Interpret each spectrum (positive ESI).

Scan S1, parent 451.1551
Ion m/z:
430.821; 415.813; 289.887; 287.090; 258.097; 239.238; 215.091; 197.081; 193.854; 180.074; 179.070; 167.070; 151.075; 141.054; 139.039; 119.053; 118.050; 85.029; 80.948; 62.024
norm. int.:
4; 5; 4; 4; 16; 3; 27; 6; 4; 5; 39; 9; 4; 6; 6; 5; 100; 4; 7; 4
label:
-; -; -; -; C11H16NO6+ loss of C6H11NO6; -; C10H15O5+; C10H13O4+; -; -; C10H11O3+; C9H11O3+; -; C7H9O3+; C7H7O3+; -; C4H8NO3+; -; -; -
Assignment: C17H27N2O12+; most likely C17H23NO12 as [M+NH4]+. No structure assigned. tR 0.6 min.

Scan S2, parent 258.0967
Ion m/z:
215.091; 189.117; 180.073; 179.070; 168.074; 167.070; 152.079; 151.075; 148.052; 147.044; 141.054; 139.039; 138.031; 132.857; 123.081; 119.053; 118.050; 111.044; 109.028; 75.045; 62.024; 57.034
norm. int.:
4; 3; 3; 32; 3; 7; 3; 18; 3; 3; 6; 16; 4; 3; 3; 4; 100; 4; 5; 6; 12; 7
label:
-; -; -; C10H11O3+ loss of CH5NO3; -; C9H11O3+ loss of C2H5NO3; -; C9H11O2+ loss of C2H5NO4; -; -; C7H9O3+ loss of C4H7NO3; C7H7O3+ loss of C4H9NO3; -; -; -; -; C4H8NO3+ loss of C7H8O3; -; C6H5O2+ loss of C5H11NO4; C3H7O2+ loss of C8H9NO4; CH4NO2+ loss of C10H12O4; C3H5O+
Assignment: The ion is C11H16NO6+. tR 1.8 min.

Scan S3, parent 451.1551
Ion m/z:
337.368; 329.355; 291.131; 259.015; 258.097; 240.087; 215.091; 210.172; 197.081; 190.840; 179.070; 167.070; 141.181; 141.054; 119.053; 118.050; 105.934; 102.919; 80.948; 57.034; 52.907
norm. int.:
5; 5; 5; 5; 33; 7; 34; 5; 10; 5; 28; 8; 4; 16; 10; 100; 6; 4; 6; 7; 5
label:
-; -; -; -; C11H16NO6+ loss of C6H11NO6; C11H14NO5+; C10H15O5+; -; C10H13O4+; -; C10H11O3+; C9H11O3+; -; C7H9O3+; -; C4H8NO3+; -; -; -; C3H5O+; -
Assignment: C17H27N2O12+; most likely C17H23NO12 as [M+NH4]+. No structure assigned. Likely class: Organooxygen compounds. tR 1.9 min.

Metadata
Organism or sample type: Homo sapiens
Acquired on: Q Exactive
Run details: material: blood plasma
Study: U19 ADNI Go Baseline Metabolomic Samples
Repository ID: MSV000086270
